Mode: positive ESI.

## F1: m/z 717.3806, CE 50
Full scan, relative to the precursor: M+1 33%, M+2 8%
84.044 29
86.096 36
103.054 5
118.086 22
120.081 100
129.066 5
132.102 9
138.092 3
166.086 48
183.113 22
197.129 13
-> Formula only (level 4): C35H51F2N8O4P, [M+H]+. Eluted at 1.7 min.
Assigned peaks: 120.081 C8H10N+; 86.096 C5H12N+; 84.044 C4H6NO+

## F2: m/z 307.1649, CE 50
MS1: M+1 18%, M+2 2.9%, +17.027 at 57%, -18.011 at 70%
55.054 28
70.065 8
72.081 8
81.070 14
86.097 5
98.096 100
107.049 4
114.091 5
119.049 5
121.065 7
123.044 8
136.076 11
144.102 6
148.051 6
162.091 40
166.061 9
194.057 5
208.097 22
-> Likely formula C16H22N2O4 ([M+H]+, ion C16H23N2O4+). Likely class: Carboxylic acids and derivatives. Estimated probability 0.93. Eluted at 1.7 min.
Assigned peaks: 208.097 C11H14NO3+; 162.091 C10H12NO+; 144.102 C7H14NO2+; 136.076 C8H10NO+; 123.044 C7H7O2+; 121.065 C8H9O+; 119.049 C8H7O+; 114.091 C6H12NO+; 107.049 C7H7O+; 98.096 C6H12N+; 86.097 C5H12N+; 81.070 C6H9+; 72.081 C4H10N+; 70.065 C4H8N+; 55.054 C4H7+

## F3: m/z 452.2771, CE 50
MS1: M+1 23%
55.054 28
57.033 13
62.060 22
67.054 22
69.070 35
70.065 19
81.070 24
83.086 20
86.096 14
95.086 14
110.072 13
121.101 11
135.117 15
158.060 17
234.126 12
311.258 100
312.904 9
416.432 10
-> lysophosphatidylethanolamine; LPE 16:1; C21H42NO7P; [M+H]+. Eluted at 1.7 min.
Assigned peaks: 311.258 C19H35O3+; 158.060 C10H8NO+; 135.117 C10H15+; 121.101 C9H13+; 95.086 C7H11+; 83.086 C6H11+; 81.070 C6H9+; 70.065 C4H8N+; 69.070 C5H9+; 67.054 C5H7+; 62.060 C2H8NO+; 57.033 C3H5O+; 55.054 C4H7+

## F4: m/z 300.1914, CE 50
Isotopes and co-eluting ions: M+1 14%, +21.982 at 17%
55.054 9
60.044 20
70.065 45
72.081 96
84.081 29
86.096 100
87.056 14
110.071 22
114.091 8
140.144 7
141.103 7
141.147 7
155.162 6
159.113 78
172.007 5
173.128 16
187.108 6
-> Best ion formula, uncertain: C14H26N3O4+. Estimated probability 0.79. Eluted at 5.5 min.
Assigned peaks: 187.108 C8H15N2O3+; 173.128 C8H17N2O2+; 159.113 C7H15N2O2+; 141.103 C7H13N2O+; 140.144 C9H18N+; 114.091 C6H12NO+; 110.071 C5H8N3+; 87.056 C3H7N2O+; 86.096 C5H12N+; 84.081 C5H10N+; 72.081 C4H10N+; 70.065 C4H8N+; 60.044 C2H6NO+; 55.054 C4H7+

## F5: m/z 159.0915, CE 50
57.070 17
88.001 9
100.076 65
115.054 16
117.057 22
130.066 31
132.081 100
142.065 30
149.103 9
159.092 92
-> The ion is C10H11N2+. Estimated probability 0.98. Eluted at 5.8 min.
Assigned peaks: 159.092 C10H11N2+ precursor; 142.065 C10H8N+; 132.081 C9H10N+; 130.066 C9H8N+; 117.057 C8H7N+•; 115.054 C9H7+

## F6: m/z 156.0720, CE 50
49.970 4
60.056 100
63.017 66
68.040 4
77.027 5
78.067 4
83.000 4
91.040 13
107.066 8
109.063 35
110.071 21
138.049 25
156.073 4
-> No confident match or formula. Eluted at 6.0 min.

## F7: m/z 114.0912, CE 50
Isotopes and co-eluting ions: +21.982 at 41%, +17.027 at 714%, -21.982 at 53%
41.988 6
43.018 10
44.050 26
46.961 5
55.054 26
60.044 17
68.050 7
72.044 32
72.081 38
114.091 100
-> The ion is C6H12NO+. Estimated probability 1.00. Eluted at 6.0 min.
Assigned peaks: 114.091 C6H12NO+ precursor; 72.081 C4H10N+; 72.044 C3H6NO+; 68.050 C4H6N+; 60.044 C2H6NO+; 55.054 C4H7+; 44.050 C2H6N+; 43.018 C2H3O+

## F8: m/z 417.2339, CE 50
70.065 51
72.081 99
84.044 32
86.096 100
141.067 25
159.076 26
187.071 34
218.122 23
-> Likely formula C18H32N4O7 ([M+H]+, ion C18H33N4O7+). Estimated probability 0.94. Eluted at 6.9 min.
Assigned peaks: 187.071 C7H11N2O4+; 159.076 C6H11N2O3+; 141.067 C6H9N2O2+; 86.096 C5H12N+; 84.044 C4H6NO+; 72.081 C4H10N+; 70.065 C4H8N+

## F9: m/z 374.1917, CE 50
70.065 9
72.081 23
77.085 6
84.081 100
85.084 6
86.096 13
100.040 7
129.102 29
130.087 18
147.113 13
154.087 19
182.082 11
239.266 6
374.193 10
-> Likely formula C16H27N3O7 ([M+H]+, ion C16H28N3O7+). Estimated probability 0.99. Eluted at 7.1 min.
Assigned peaks: 374.193 C16H28N3O7+ precursor; 154.087 C8H12NO2+; 147.113 C6H15N2O2+; 130.087 C6H12NO2+; 129.102 C6H13N2O+; 100.040 C4H6NO2+; 86.096 C5H12N+; 84.081 C5H10N+; 72.081 C4H10N+; 70.065 C4H8N+
Possible structures for C16H27N3O7 [M+H]+ (probability): CC(C)C(NC(=O)C(=O)CCC(=O)O)C(=O)NC(CCCCN)C(=O)O (in silico): 0.16; none of these: 0.84

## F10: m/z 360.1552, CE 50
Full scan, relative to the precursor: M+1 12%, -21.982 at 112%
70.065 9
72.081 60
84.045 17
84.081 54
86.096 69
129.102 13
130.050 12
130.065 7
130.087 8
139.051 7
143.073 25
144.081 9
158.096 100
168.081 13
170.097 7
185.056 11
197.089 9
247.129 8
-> Likely formula C18H21N3O5 ([M+H]+, ion C18H22N3O5+). Likely class: Carboxylic acids and derivatives. Estimated probability 0.94. Eluted at 7.3 min.
Assigned peaks: 185.056 C7H9N2O4+; 170.097 C12H12N+; 168.081 C12H10N+; 158.096 C11H12N+; 144.081 C10H10N+; 143.073 C10H9N+•; 139.051 C6H7N2O2+; 130.087 C6H12NO2+; 130.065 C9H8N+; 130.050 C5H8NO3+; 129.102 C6H13N2O+; 86.096 C5H12N+; 84.081 C5H10N+; 84.045 C4H6NO+; 72.081 C4H10N+; 70.065 C4H8N+
Possible structures for C18H21N3O5 [M+H]+ (probability): CC1NC(C(=O)NC(CCC(=O)O)C(=O)O)Cc2c1[nH]c1ccccc21 (in silico): 0.15; none of these: 0.85

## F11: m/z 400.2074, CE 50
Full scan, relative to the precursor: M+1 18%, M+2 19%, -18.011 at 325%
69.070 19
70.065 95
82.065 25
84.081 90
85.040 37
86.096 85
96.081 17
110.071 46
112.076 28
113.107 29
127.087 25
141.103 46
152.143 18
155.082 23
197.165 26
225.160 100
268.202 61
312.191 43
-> Best ion formula, uncertain: C18H30N3O7+. This ion alone may not settle the call. Estimated probability 0.86. Eluted at 7.7 min.
Assigned peaks: 312.191 C15H26N3O4+; 268.202 C14H26N3O2+; 225.160 C12H21N2O2+; 197.165 C11H21N2O+; 155.082 C7H11N2O2+; 152.143 C10H18N+; 141.103 C7H13N2O+; 127.087 C6H11N2O+; 113.107 C6H13N2+; 112.076 C6H10NO+; 110.071 C5H8N3+; 96.081 C6H10N+; 86.096 C5H12N+; 85.040 C3H5N2O+; 84.081 C5H10N+; 82.065 C5H8N+; 70.065 C4H8N+; 69.070 C5H9+

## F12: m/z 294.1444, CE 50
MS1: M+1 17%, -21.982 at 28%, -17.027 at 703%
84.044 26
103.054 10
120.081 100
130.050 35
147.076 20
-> Likely formula C14H19N3O4 ([M+H]+, ion C14H20N3O4+). Estimated probability 0.99. Eluted at 8.0 min.
Assigned peaks: 147.076 C5H11N2O3+; 130.050 C5H8NO3+; 120.081 C8H10N+; 103.054 C8H7+; 84.044 C4H6NO+
Possible structures for C14H19N3O4 [M+H]+ (probability): Phe-Gln, NC(=O)CCC(NC(=O)C(N)Cc1ccccc1)C(=O)O: 0.35; none of these: 0.65

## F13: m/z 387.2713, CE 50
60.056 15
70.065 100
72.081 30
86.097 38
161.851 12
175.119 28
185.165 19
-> Likely formula C17H34N6O4 ([M+H]+, ion C17H35N6O4+). Estimated probability 0.97. Eluted at 8.0 min.
Assigned peaks: 185.165 C10H21N2O+; 175.119 C6H15N4O2+; 86.097 C5H12N+; 72.081 C4H10N+; 70.065 C4H8N+

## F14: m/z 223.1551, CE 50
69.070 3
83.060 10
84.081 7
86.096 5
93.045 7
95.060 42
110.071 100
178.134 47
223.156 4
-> The ion is C11H19N4O+. Likely class: Carboxylic acids and derivatives. Estimated probability 1.00. Eluted at 8.7 min.
Assigned peaks: 223.156 C11H19N4O+ precursor; 178.134 C10H16N3+; 110.071 C5H8N3+; 95.060 C5H7N2+; 93.045 C5H5N2+; 86.096 C5H12N+; 84.081 C5H10N+; 83.060 C4H7N2+

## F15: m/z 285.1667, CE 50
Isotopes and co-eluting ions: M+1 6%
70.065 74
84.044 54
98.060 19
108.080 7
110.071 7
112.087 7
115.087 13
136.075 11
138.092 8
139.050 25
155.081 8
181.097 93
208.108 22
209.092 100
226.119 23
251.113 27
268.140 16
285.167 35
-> Likely formula C11H20N6O3 ([M+H]+, ion C11H21N6O3+). Likely class: Carboxylic acids and derivatives. Estimated probability 0.86. Eluted at 8.9 min.
Assigned peaks: 285.167 C11H21N6O3+ precursor; 268.140 C11H18N5O3+; 226.119 C10H16N3O3+; 208.108 C10H14N3O2+; 181.097 C9H13N2O2+; 155.081 C7H11N2O2+; 139.050 C6H7N2O2+; 138.092 C8H12NO+; 136.075 C8H10NO+; 115.087 C5H11N2O+; 112.087 C5H10N3+; 110.071 C5H8N3+; 108.080 C7H10N+; 98.060 C5H8NO+; 84.044 C4H6NO+; 70.065 C4H8N+
Possible structures for C11H20N6O3 [M+H]+ (probability): N=C(N)NCCCC1NC(=O)C(CCC(N)=O)NC1=O (in silico): 0.14; none of these: 0.86

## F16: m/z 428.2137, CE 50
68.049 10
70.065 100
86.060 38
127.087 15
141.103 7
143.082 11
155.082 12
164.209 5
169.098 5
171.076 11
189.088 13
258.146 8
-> Likely formula C18H29N5O7 ([M+H]+, ion C18H30N5O7+). Likely class: Polypeptides. Estimated probability 0.90. Eluted at 9.3 min.
Assigned peaks: 171.076 C7H11N2O3+; 169.098 C8H13N2O2+; 155.082 C7H11N2O2+; 143.082 C6H11N2O2+; 141.103 C7H13N2O+; 127.087 C6H11N2O+; 86.060 C4H8NO+; 70.065 C4H8N+; 68.049 C4H6N+

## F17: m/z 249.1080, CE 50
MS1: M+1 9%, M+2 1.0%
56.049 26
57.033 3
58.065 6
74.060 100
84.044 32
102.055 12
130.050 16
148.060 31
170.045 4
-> The ion is C9H17N2O6+. Likely class: Carboxylic acids and derivatives. Estimated probability 1.00. Eluted at 11.7 min.
Assigned peaks: 148.060 C5H10NO4+; 130.050 C5H8NO3+; 102.055 C4H8NO2+; 84.044 C4H6NO+; 74.060 C3H8NO+; 58.065 C3H8N+; 56.049 C3H6N+

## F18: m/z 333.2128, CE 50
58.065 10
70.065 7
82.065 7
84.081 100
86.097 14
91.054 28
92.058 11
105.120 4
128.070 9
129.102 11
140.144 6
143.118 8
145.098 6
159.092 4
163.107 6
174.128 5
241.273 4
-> The ion is C14H29N4O5+. This ion alone may not settle the call. Estimated probability 0.91. Eluted at 12.3 min.
Assigned peaks: 174.128 C12H16N+; 163.107 C6H15N2O3+; 159.092 C10H11N2+; 145.098 C6H13N2O2+; 143.118 C7H15N2O+; 140.144 C9H18N+; 129.102 C6H13N2O+; 128.070 C6H10NO2+; 91.054 C7H7+; 86.097 C5H12N+; 84.081 C5H10N+; 82.065 C5H8N+; 70.065 C4H8N+; 58.065 C3H8N+

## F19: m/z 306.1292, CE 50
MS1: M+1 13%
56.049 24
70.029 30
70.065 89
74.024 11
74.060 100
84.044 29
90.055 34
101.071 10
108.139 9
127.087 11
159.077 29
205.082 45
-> Likely formula C11H19N3O7 ([M+H]+, ion C11H20N3O7+). Estimated probability 0.99. Eluted at 12.4 min.
Assigned peaks: 205.082 C7H13N2O5+; 159.077 C6H11N2O3+; 127.087 C6H11N2O+; 101.071 C4H9N2O+; 90.055 C3H8NO2+; 84.044 C4H6NO+; 74.060 C3H8NO+; 74.024 C2H4NO2+; 70.065 C4H8N+; 70.029 C3H4NO+; 56.049 C3H6N+

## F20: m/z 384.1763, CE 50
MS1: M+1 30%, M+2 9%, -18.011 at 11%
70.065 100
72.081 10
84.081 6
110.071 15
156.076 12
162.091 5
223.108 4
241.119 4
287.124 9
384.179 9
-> Best ion formula, uncertain: C17H26N3O7+. Estimated probability 0.61. Eluted at 12.7 min.
Assigned peaks: 384.179 C17H26N3O7+ precursor; 287.124 C12H19N2O6+; 162.091 C10H12NO+; 156.076 C6H10N3O2+; 110.071 C5H8N3+; 84.081 C5H10N+; 72.081 C4H10N+; 70.065 C4H8N+

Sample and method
Sample origin: Escherichia coli
Acquired on: Thermo Orbitrap Exploris 240
This injection: dose: 4x MIC; strain: clinical isolate; material: culture supernatant; time: 2 h
Dataset: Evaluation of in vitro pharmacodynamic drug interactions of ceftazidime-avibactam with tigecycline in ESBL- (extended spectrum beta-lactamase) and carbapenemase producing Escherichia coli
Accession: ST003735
